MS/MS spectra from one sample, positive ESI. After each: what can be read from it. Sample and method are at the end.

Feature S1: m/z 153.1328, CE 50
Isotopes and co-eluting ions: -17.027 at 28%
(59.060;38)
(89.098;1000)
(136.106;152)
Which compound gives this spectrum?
No confident match or formula. Observed at 13.4 min.

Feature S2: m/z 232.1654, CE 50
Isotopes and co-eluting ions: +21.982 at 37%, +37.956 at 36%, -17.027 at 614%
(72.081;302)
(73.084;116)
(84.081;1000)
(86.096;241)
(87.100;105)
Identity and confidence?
Ion formula C10H22N3O3+; adduct and structure open. Observed at 13.8 min.
Assigned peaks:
72.081: C4H10N+ (C6H12N2O3 lost)
84.081: C5H10N+ (C5H12N2O3 lost)
86.096: C5H12N+ (C5H10N2O3 lost)

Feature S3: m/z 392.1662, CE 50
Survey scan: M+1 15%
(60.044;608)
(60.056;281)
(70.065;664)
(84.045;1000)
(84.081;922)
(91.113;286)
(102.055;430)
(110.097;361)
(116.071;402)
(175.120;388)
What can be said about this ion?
Ion formula probably C15H26N3O9+. Observed at 14.4 min.
Assigned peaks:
60.044: C2H6NO+
70.065: C4H8N+
84.045: C4H6NO+
84.081: C5H10N+
102.055: C4H8NO2+
110.097: C7H12N+
116.071: C5H10NO2+

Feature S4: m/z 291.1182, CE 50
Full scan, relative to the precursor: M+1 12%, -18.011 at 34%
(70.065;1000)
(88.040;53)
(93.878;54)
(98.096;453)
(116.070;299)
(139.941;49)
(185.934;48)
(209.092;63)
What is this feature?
Formula only (level 4): C11H18N2O7, [M+H]+. Observed at 14.6 min.
Assigned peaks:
70.065: C4H8N+
88.040: C3H6NO2+
98.096: C6H12N+ (C5H7NO7 lost)
116.070: C5H10NO2+ (C6H9NO5 lost)
209.092: C10H13N2O3+ (CH6O4 lost)

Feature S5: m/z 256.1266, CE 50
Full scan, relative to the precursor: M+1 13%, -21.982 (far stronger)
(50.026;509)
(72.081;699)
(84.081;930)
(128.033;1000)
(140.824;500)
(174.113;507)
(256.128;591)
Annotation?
Ion C9H19N3NaO4+, likely [M+Na]+ of C9H19N3O4; structure open. Another ion of the same compound would help confirm this. Observed at 14.7 min.
Assigned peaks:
72.081: C4H10N+ (C5H9N2NaO4 lost)
84.081: C5H10N+ (C4H9N2NaO4 lost)
128.033: C3H7NNaO3+ (C6H12N2O lost)
174.113: C8H16NO3+ (CH3N2NaO lost)
256.128: precursor

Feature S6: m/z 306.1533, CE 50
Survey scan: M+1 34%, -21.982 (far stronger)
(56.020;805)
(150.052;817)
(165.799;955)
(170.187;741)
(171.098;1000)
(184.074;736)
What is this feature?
No annotation. Observed at 16.7 min.

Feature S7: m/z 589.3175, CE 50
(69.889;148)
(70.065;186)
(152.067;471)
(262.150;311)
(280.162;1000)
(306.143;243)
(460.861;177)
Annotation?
Ion C24H42N10NaO6+, likely [2M+Na]+ of C12H21N5O3; structure open. Class: Carboxylic acids and derivatives. Another ion of the same compound would help confirm this. Observed at 17.1 min.
Assigned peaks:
70.065: C4H8N+
280.162: C9H22N5O5+

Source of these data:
Species: Escherichia coli
Acquired on: Thermo Orbitrap Exploris 240
Material: culture supernatant
Strain: clinical isolate
Dose: 4x MIC
Time: 0 h
Project: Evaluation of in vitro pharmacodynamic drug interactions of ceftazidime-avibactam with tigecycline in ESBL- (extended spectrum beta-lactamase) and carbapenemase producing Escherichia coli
